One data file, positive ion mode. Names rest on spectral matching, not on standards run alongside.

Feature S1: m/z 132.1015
m/z 86.098, intensità 74.7 "C5H12N+"
m/z 105.073, intensità 8.2
m/z 108.988, intensità 3.2
m/z 122.020, intensità 6.2
m/z 132.100, intensità 100.0 "precursor"
What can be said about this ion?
C6H14NO2+; most likely C6H13NO2 as [M+H]+. No structure assigned. RT = 4.3 min.
Possible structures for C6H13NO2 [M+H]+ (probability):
- 30% Isoleucine, CCC(C)C(N)C(=O)O
- 5% Leucine, CC(C)CC(N)C(=O)O
- 65% other

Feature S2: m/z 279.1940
m/z 83.086, intensità 15.0 "C6H11+"
m/z 94.072, intensità 9.1
m/z 95.084, intensità 9.3 "C7H11+"
m/z 120.088, intensità 9.5
m/z 121.099, intensità 10.6 "C9H13+"
m/z 133.102, intensità 8.8 "C10H13+"
m/z 143.086, intensità 9.7 "C11H11+"
m/z 145.098, intensità 11.7
m/z 159.115, intensità 15.5 "C12H15+"
m/z 163.109, intensità 9.1 "C11H15O+"
m/z 165.091, intensità 10.4 "C10H13O2+"
m/z 179.109, intensità 11.5
m/z 215.177, intensità 91.1 "C16H23+"
m/z 216.182, intensità 15.5
m/z 225.159, intensità 9.3
m/z 233.190, intensità 19.0 "C16H25O+"
m/z 243.176, intensità 32.3 "C17H23O+"
m/z 261.184, intensità 100.0 "C17H25O2+"
m/z 277.114, intensità 12.6
m/z 277.156, intensità 9.0
m/z 277.216, intensità 12.2
m/z 279.193, intensità 38.0 "precursor"
Best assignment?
The ion is C17H27O3+. RT = 4.0 min

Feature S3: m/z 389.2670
m/z 157.099, intensità 7.3 "C12H13+"
m/z 159.116, intensità 6.1 "C12H15+"
m/z 173.134, intensità 5.9 "C13H17+"
m/z 175.111, intensità 5.0 "C12H15O+"
m/z 183.114, intensità 5.3
m/z 197.130, intensità 7.1 "C15H17+"
m/z 211.148, intensità 6.0 "C16H19+"
m/z 223.146, intensità 8.5
m/z 247.164, intensità 5.6
m/z 259.165, intensità 5.0
m/z 271.204, intensità 5.6 "C19H27O+"
m/z 283.165, intensità 5.9
m/z 335.236, intensità 9.6 "C24H31O+"
m/z 351.225, intensità 6.8
m/z 353.245, intensità 70.7 "C24H33O2+"
m/z 354.248, intensità 16.7
m/z 369.238, intensità 11.7
m/z 371.257, intensità 100.0 "C24H35O3+"
m/z 372.256, intensità 17.2
m/z 387.181, intensità 11.8
m/z 387.251, intensità 11.3
m/z 389.267, intensità 70.3 "precursor"
Best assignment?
The ion is C24H37O4+. RT = 4.2 min.
Possible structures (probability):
- 4% 3beta-Hydroxy-11-oxo-5beta-chol-8-en-24-oic Acid, CC(CCC(=O)O)C1CCC2C3=C(C(=O)CC21C)C1(C)CCC(O)CC1CC3 as [M+H]+
- 4% 3,12-Diketocholanic acid, CC(CCC(=O)O)C1CCC2C3CCC4CC(=O)CCC4(C)C3CC(=O)C12C as [M+H]+
- 3% 3beta,7alpha,12alpha-Trihydroxychol-5-en-24-oic Acid, CC(CCC(=O)O)C1CCC2C3C(O)C=C4CC(O)CCC4(C)C3CC(O)C12C as [M+H-H2O]+
- 89% other

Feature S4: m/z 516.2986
m/z 86.097, intensità 4.8
m/z 126.021, intensità 16.7 "C2H8NO3S+"
m/z 136.075, intensità 3.9
m/z 147.116, intensità 3.2
m/z 159.117, intensità 8.0
m/z 161.133, intensità 4.1
m/z 197.133, intensità 3.1
m/z 213.159, intensità 3.5
m/z 319.242, intensità 5.6
m/z 337.252, intensità 10.5
m/z 338.256, intensità 3.6
m/z 355.263, intensità 7.4
m/z 462.266, intensità 34.6 "C26H40NO4S+"
m/z 463.272, intensità 7.8 "C23H43O7S+"
m/z 464.275, intensità 3.5
m/z 480.277, intensità 100.0 "C26H42NO5S+"
m/z 481.282, intensità 24.1
m/z 482.285, intensità 9.7
m/z 498.287, intensità 18.0 "C26H44NO6S+"
m/z 499.291, intensità 5.9
m/z 514.291, intensità 3.1
m/z 516.304, intensità 10.1
What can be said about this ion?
[M+H]+ of C26H45NO7S. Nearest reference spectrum taurohyocholic acid, C12CCC(C(C)CCC(=O)NCCS(=O)(=O)O)C1(C)CCC1C2C(O)C(O)C2CC(O)CCC21C; the fit is partial, so an isomer is as likely. Belongs to Lipids and lipid-like molecules / Steroids and steroid derivatives. RT = 3.8 min

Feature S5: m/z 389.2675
m/z 107.084, intensità 8.2 "C8H11+"
m/z 119.084, intensità 10.3 "C9H11+"
m/z 121.101, intensità 8.2 "C9H13+"
m/z 123.082, intensità 9.4 "C8H11O+"
m/z 131.086, intensità 9.4 "C10H11+"
m/z 143.087, intensità 7.0
m/z 159.120, intensità 10.1
m/z 175.107, intensità 9.4
m/z 185.134, intensità 8.0
m/z 211.146, intensità 13.2 "C16H19+"
m/z 235.149, intensità 8.7
m/z 269.194, intensità 8.5
m/z 271.203, intensità 7.9 "C19H27O+"
m/z 283.171, intensità 10.3
m/z 335.239, intensità 26.0 "C24H31O+"
m/z 351.228, intensità 9.6
m/z 353.246, intensità 100.0 "C24H33O2+"
m/z 354.251, intensità 19.9
m/z 371.256, intensità 88.3 "C24H35O3+"
m/z 372.262, intensità 19.3
m/z 387.250, intensità 10.0
m/z 389.269, intensità 53.3 "precursor"
What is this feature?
The ion is C24H37O4+. Likely class: Steroids and steroid derivatives. RT = 4.2 min.
Possible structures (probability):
- 4% 3beta-Hydroxy-11-oxo-5beta-chol-8-en-24-oic Acid, CC(CCC(=O)O)C1CCC2C3=C(C(=O)CC21C)C1(C)CCC(O)CC1CC3 as [M+H]+
- 4% 3,12-Diketocholanic acid, CC(CCC(=O)O)C1CCC2C3CCC4CC(=O)CCC4(C)C3CC(=O)C12C as [M+H]+
- 3% 3beta,7alpha,12alpha-Trihydroxychol-5-en-24-oic Acid, CC(CCC(=O)O)C1CCC2C3C(O)C=C4CC(O)CCC4(C)C3CC(O)C12C as [M+H-H2O]+
- 89% other

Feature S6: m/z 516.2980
m/z 86.097, intensità 6.1
m/z 126.021, intensità 31.1 "C2H8NO3S+"
m/z 130.051, intensità 5.9
m/z 131.083, intensità 7.4
m/z 145.105, intensità 5.8
m/z 159.116, intensità 8.0
m/z 161.131, intensità 12.4
m/z 211.146, intensità 7.6
m/z 319.242, intensità 10.9
m/z 337.248, intensità 17.2 "C24H33O+"
m/z 338.257, intensità 4.9
m/z 339.253, intensità 4.7
m/z 355.261, intensità 6.2
m/z 450.254, intensità 5.9
m/z 462.265, intensità 49.6 "C26H40NO4S+"
m/z 463.265, intensità 10.3
m/z 480.275, intensità 100.0 "C26H42NO5S+"
m/z 481.283, intensità 24.1
m/z 498.290, intensità 14.1 "C26H44NO6S+"
m/z 514.254, intensità 5.0
m/z 514.315, intensità 6.7
m/z 516.295, intensità 12.4 "precursor"
Identity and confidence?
C26H45NO7S, [M+H]+: taurohyocholic acid or an isomer (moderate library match). C(CS(=O)(=O)O)NC(=O)CCC(C)C1CCC2C3C(O)C(O)C4CC(O)CCC4(C)C3CCC12C. Compound class: Lipids and lipid-like molecules / Steroids and steroid derivatives. RT = 3.8 min

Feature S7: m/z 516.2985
m/z 126.021, intensità 21.3 "C2H8NO3S+"
m/z 147.116, intensità 3.1
m/z 159.115, intensità 4.0
m/z 160.121, intensità 3.5
m/z 173.131, intensità 3.5
m/z 199.145, intensità 3.6
m/z 208.065, intensità 3.1
m/z 337.253, intensità 11.7
m/z 338.255, intensità 4.3
m/z 355.263, intensità 8.5
m/z 462.266, intensità 34.1 "C26H40NO4S+"
m/z 463.272, intensità 7.9
m/z 480.277, intensità 100.0 "C26H42NO5S+"
m/z 481.279, intensità 23.3
m/z 482.279, intensità 7.5
m/z 498.290, intensità 15.4 "C26H44NO6S+"
m/z 499.283, intensità 5.5
m/z 516.303, intensità 4.2
What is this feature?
Putatively taurohyocholic acid (C26H45NO7S, [M+H]+): CC(CCC(=O)NCCS(=O)(=O)O)C1CCC2C3C(O)C(O)C4CC(O)CCC4(C)C3CCC12C. RT = 3.9 min

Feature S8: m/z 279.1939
m/z 81.069, intensità 9.7 "C6H9+"
m/z 93.070, intensità 6.9 "C7H9+"
m/z 121.097, intensità 9.5
m/z 133.100, intensità 12.7 "C10H13+"
m/z 149.130, intensità 17.3 "C11H17+"
m/z 159.117, intensità 21.1 "C12H15+"
m/z 179.106, intensità 16.2 "C11H15O2+"
m/z 185.133, intensità 9.7 "C14H17+"
m/z 193.120, intensità 7.8 "C12H17O2+"
m/z 207.103, intensità 6.7
m/z 215.178, intensità 75.2 "C16H23+"
m/z 216.189, intensità 8.2
m/z 233.188, intensità 10.3 "C16H25O+"
m/z 243.174, intensità 17.9 "C17H23O+"
m/z 245.902, intensità 7.6
m/z 261.089, intensità 8.8
m/z 261.137, intensità 7.5
m/z 261.182, intensità 100.0 "C17H25O2+"
m/z 261.221, intensità 8.0
m/z 262.180, intensità 14.0
m/z 277.215, intensità 17.7
m/z 279.193, intensità 34.3 "precursor"
Annotation?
The ion is C17H27O3+. RT = 3.9 min

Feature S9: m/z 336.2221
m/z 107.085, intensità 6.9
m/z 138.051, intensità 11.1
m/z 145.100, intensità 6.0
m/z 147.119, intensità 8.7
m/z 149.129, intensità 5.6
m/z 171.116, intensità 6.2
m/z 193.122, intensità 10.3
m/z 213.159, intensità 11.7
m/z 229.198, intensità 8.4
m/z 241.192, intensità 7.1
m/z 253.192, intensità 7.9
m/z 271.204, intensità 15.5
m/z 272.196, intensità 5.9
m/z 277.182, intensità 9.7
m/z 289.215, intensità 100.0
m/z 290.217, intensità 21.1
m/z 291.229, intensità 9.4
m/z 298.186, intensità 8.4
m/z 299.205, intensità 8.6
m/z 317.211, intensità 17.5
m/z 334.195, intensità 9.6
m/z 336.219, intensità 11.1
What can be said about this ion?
Unknown. RT = 4.0 min

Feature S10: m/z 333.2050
m/z 107.087, intensità 32.2 "C8H11+"
m/z 119.084, intensità 36.5 "C9H11+"
m/z 131.084, intensità 28.9 "C10H11+"
m/z 143.085, intensità 27.5 "C11H11+"
m/z 159.117, intensità 37.0 "C12H15+"
m/z 193.120, intensità 32.7 "C12H17O2+"
m/z 211.147, intensità 30.3 "C16H19+"
m/z 213.134, intensità 30.8
m/z 241.191, intensità 38.4 "C18H25+"
m/z 251.173, intensità 37.9
m/z 259.204, intensità 35.5 "C18H27O+"
m/z 261.146, intensità 50.2 "C16H21O3+"
m/z 267.175, intensità 40.7 "C19H23O+"
m/z 269.186, intensità 85.8 "C19H25O+"
m/z 286.189, intensità 32.2
m/z 287.200, intensità 68.3 "C19H27O2+"
m/z 295.171, intensità 30.3
m/z 305.204, intensità 37.0
m/z 314.181, intensità 30.3
m/z 315.195, intensità 100.0 "C20H27O3+"
m/z 331.187, intensità 98.6
m/z 333.204, intensità 93.8 "precursor"
Annotation?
The ion is C20H29O4+. RT = 3.8 min

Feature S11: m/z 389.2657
m/z 115.055, intensità 10.6 "C9H7+"
m/z 121.100, intensità 12.4 "C9H13+"
m/z 137.096, intensità 14.5 "C9H13O+"
m/z 169.100, intensità 16.4 "C13H13+"
m/z 171.116, intensità 10.1 "C13H15+"
m/z 199.146, intensità 11.8 "C15H19+"
m/z 223.144, intensità 16.4
m/z 225.162, intensità 10.5 "C17H21+"
m/z 227.142, intensità 11.9 "C16H19O+"
m/z 241.153, intensità 10.2
m/z 253.155, intensità 11.4
m/z 311.200, intensità 12.7 "C21H27O2+"
m/z 335.237, intensità 24.9 "C24H31O+"
m/z 353.246, intensità 99.6 "C24H33O2+"
m/z 354.247, intensità 14.7
m/z 367.673, intensità 10.2
m/z 368.174, intensità 13.5
m/z 369.127, intensità 16.6
m/z 371.256, intensità 100.0 "C24H35O3+"
m/z 372.260, intensità 16.6
m/z 387.173, intensità 21.6
m/z 389.268, intensità 41.9
What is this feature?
The ion is C24H37O4+. RT = 4.1 min

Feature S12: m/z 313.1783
m/z 78.978, intensità 11.2
m/z 157.098, intensità 10.5
m/z 161.095, intensità 11.0 "C11H13O+"
m/z 167.084, intensità 11.4 "C13H11+"
m/z 168.090, intensità 15.8
m/z 169.102, intensità 14.9 "C13H13+"
m/z 179.082, intensità 18.7
m/z 180.091, intensità 10.5
m/z 181.099, intensità 22.6 "C14H13+"
m/z 182.108, intensità 11.2
m/z 187.112, intensità 16.0 "C13H15O+"
m/z 199.149, intensità 10.8 "C15H19+"
m/z 209.131, intensità 51.8 "C16H17+"
m/z 211.112, intensità 36.7 "C15H15O+"
m/z 226.132, intensità 10.8
m/z 251.179, intensità 69.9 "C19H23+"
m/z 252.181, intensità 18.9
m/z 267.174, intensità 100.0 "C19H23O+"
m/z 268.178, intensità 26.8
m/z 269.187, intensità 18.2 "C19H25O+"
m/z 297.181, intensità 62.2
m/z 313.180, intensità 76.3 "precursor"
What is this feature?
The ion is C20H25O3+. RT = 4.2 min

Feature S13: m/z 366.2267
m/z 155.084, intensità 5.5 "C12H11+"
m/z 169.098, intensità 5.2 "C13H13+"
m/z 173.095, intensità 6.9 "C12H13O+"
m/z 187.110, intensità 10.0 "C13H15O+"
m/z 209.129, intensità 5.6
m/z 211.108, intensità 26.1
m/z 212.114, intensità 5.8
m/z 225.127, intensità 7.9
m/z 249.163, intensità 4.8 "C19H21+"
m/z 267.173, intensità 100.0 "C19H23O+"
m/z 268.178, intensità 18.1
m/z 285.181, intensità 24.5 "C19H25O2+"
m/z 301.179, intensità 5.7 "C19H25O3+"
m/z 313.178, intensità 25.8 "C20H25O3+"
m/z 314.180, intensità 7.3
m/z 331.188, intensità 69.0 "C20H27O4+"
m/z 332.194, intensità 18.5
m/z 333.201, intensità 6.5
m/z 347.190, intensità 6.8
m/z 349.200, intensità 4.8 "C20H29O5+"
m/z 359.170, intensità 8.4
m/z 366.225, intensità 6.1 "precursor"
Which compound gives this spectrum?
C20H32NO5+; most likely C20H28O5 as [M+NH4]+. No structure assigned. Likely class: Prenol lipids. RT = 3.9 min

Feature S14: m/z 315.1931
m/z 95.085, intensità 10.2 "C7H11+"
m/z 143.084, intensità 12.2 "C11H11+"
m/z 165.073, intensità 7.9
m/z 167.085, intensità 21.7 "C13H11+"
m/z 173.131, intensità 8.3 "C13H17+"
m/z 179.087, intensità 11.9
m/z 181.100, intensità 22.1 "C14H13+"
m/z 183.116, intensità 10.0 "C14H15+"
m/z 185.127, intensità 8.4
m/z 195.115, intensità 7.1 "C15H15+"
m/z 209.131, intensità 87.0 "C16H17+"
m/z 210.139, intensità 7.1
m/z 237.123, intensità 7.0
m/z 251.177, intensità 100.0 "C19H23+"
m/z 252.181, intensità 24.2
m/z 253.196, intensità 9.0 "C19H25+"
m/z 267.172, intensità 16.2 "C19H23O+"
m/z 269.188, intensità 12.5 "C19H25O+"
m/z 297.183, intensità 79.4 "C20H25O2+"
m/z 298.186, intensità 17.9
m/z 299.198, intensità 9.4
m/z 315.189, intensità 15.6
What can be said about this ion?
The ion is C20H27O3+. RT = 4.3 min

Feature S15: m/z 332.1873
m/z 95.085, intensità 10.0 "C7H11+"
m/z 107.085, intensità 9.9 "C8H11+"
m/z 131.084, intensità 10.9 "C10H11+"
m/z 133.099, intensità 8.2 "C10H13+"
m/z 149.096, intensità 7.7 "C10H13O+"
m/z 149.131, intensità 13.8 "C11H17+"
m/z 159.115, intensità 7.6 "C12H15+"
m/z 173.132, intensità 21.4 "C13H17+"
m/z 175.112, intensità 9.0 "C12H15O+"
m/z 191.140, intensità 16.8 "C13H19O+"
m/z 195.137, intensità 10.0 "C12H19O2+"
m/z 201.124, intensità 19.9
m/z 209.154, intensità 13.0 "C13H21O2+"
m/z 219.138, intensità 48.2
m/z 237.146, intensità 28.2 "C14H21O3+"
m/z 255.158, intensità 27.9 "C14H23O4+"
m/z 269.188, intensità 12.1
m/z 289.211, intensità 10.7
m/z 315.161, intensità 59.5 "C16H27O4S+"
m/z 316.163, intensità 10.9
m/z 317.209, intensità 17.1
m/z 332.188, intensità 100.0 "precursor"
Identity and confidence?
The ion is C16H30NO4S+. RT = 4.1 min

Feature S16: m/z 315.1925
m/z 107.083, intensità 24.1 "C8H11+"
m/z 113.094, intensità 22.4
m/z 131.085, intensità 29.9 "C10H11+"
m/z 157.099, intensità 25.3 "C12H13+"
m/z 159.115, intensità 22.0 "C12H15+"
m/z 161.127, intensità 24.1
m/z 175.114, intensità 79.2
m/z 181.101, intensità 40.3 "C14H13+"
m/z 183.114, intensità 22.4 "C14H15+"
m/z 189.119, intensità 24.1
m/z 199.112, intensità 28.6 "C14H15O+"
m/z 209.131, intensità 33.2 "C16H17+"
m/z 211.111, intensità 93.8 "C15H15O+"
m/z 219.140, intensità 24.1
m/z 251.156, intensità 28.2
m/z 251.177, intensità 29.1 "C19H23+"
m/z 267.174, intensità 100.0 "C19H23O+"
m/z 269.189, intensità 92.1 "C19H25O+"
m/z 270.194, intensità 34.9
m/z 297.186, intensità 39.4 "C20H25O2+"
m/z 313.177, intensità 47.7
m/z 315.194, intensità 76.4 "precursor"
Best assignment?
The ion is C20H27O3+. RT = 4.1 min

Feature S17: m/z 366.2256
m/z 167.084, intensità 6.5 "C13H11+"
m/z 173.093, intensità 5.8 "C12H13O+"
m/z 181.102, intensità 6.6 "C14H13+"
m/z 183.113, intensità 5.7
m/z 187.111, intensità 7.8 "C13H15O+"
m/z 209.134, intensità 14.8
m/z 211.110, intensità 43.4
m/z 211.149, intensità 7.4
m/z 212.114, intensità 8.6
m/z 239.143, intensità 9.0 "C17H19O+"
m/z 254.164, intensità 6.9
m/z 267.174, intensità 84.1 "C19H23O+"
m/z 268.177, intensità 21.5
m/z 285.182, intensità 32.8 "C19H25O2+"
m/z 286.189, intensità 5.8
m/z 303.195, intensità 10.9 "C19H27O3+"
m/z 313.179, intensità 28.7 "C20H25O3+"
m/z 331.188, intensità 100.0 "C20H27O4+"
m/z 332.190, intensità 17.1
m/z 333.201, intensità 6.0
m/z 353.175, intensità 6.0
m/z 359.167, intensità 9.7
What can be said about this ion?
C20H32NO5+; most likely C20H28O5 as [M+NH4]+. No structure assigned. Likely class: Prenol lipids. RT = 3.9 min

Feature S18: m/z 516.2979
m/z 86.096, intensità 4.4
m/z 126.022, intensità 24.4 "C2H8NO3S+"
m/z 147.116, intensità 3.6
m/z 159.117, intensità 4.6
m/z 161.132, intensità 3.6
m/z 163.111, intensità 3.4
m/z 175.147, intensità 5.0
m/z 187.149, intensità 4.0
m/z 199.144, intensità 5.1
m/z 208.063, intensità 3.4
m/z 215.140, intensità 3.7
m/z 319.238, intensità 5.3 "C24H31+"
m/z 337.252, intensità 14.1
m/z 462.265, intensità 47.3 "C26H40NO4S+"
m/z 463.266, intensità 10.5
m/z 480.276, intensità 100.0 "C26H42NO5S+"
m/z 481.280, intensità 23.5
m/z 482.288, intensità 5.5
m/z 498.284, intensità 25.6 "C26H44NO6S+"
m/z 499.293, intensità 9.1
m/z 513.290, intensità 5.7
m/z 514.292, intensità 4.6
What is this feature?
C26H45NO7S, [M+H]+: taurohyocholic acid or an isomer (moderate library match). CC(CCC(=O)NCCS(=O)(=O)O)C1CCC2C3C(O)C(O)C4CC(O)CCC4(C)C3CCC12C. RT = 3.8 min

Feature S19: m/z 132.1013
m/z 86.096, intensità 73.3 "C5H12N+"
m/z 87.100, intensità 4.3
m/z 119.013, intensità 5.3
m/z 132.103, intensità 100.0 "precursor"
Annotation?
C6H14NO2+; most likely C6H13NO2 as [M+H]+. No structure assigned. Likely class: Carboxylic acids and derivatives. RT = 4.1 min.
Possible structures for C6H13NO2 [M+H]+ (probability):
- 30% Isoleucine, CCC(C)C(N)C(=O)O
- 5% Leucine, CC(C)CC(N)C(=O)O
- 65% other

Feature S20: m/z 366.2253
m/z 107.085, intensità 7.8 "C8H11+"
m/z 155.104, intensità 8.3
m/z 199.110, intensità 7.7 "C14H15O+"
m/z 203.105, intensità 7.3 "C13H15O2+"
m/z 211.111, intensità 23.5
m/z 229.124, intensità 6.3
m/z 254.163, intensità 7.8
m/z 267.172, intensità 75.9 "C19H23O+"
m/z 268.176, intensità 13.2
m/z 269.182, intensità 7.1
m/z 283.157, intensità 7.3
m/z 285.183, intensità 41.5 "C19H25O2+"
m/z 309.113, intensità 6.9
m/z 313.177, intensità 24.5 "C20H25O3+"
m/z 321.204, intensità 15.8 "C19H29O4+"
m/z 331.189, intensità 100.0 "C20H27O4+"
m/z 332.191, intensità 29.3
m/z 347.157, intensità 7.2
m/z 347.179, intensità 6.9
m/z 348.213, intensità 19.6 "C20H30NO4+"
m/z 359.167, intensità 8.5
m/z 364.315, intensità 7.4
Identity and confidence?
The ion is C20H32NO5+. RT = 4.2 min

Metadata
Sample origin: Mus musculus
Acquired on: maXis
Study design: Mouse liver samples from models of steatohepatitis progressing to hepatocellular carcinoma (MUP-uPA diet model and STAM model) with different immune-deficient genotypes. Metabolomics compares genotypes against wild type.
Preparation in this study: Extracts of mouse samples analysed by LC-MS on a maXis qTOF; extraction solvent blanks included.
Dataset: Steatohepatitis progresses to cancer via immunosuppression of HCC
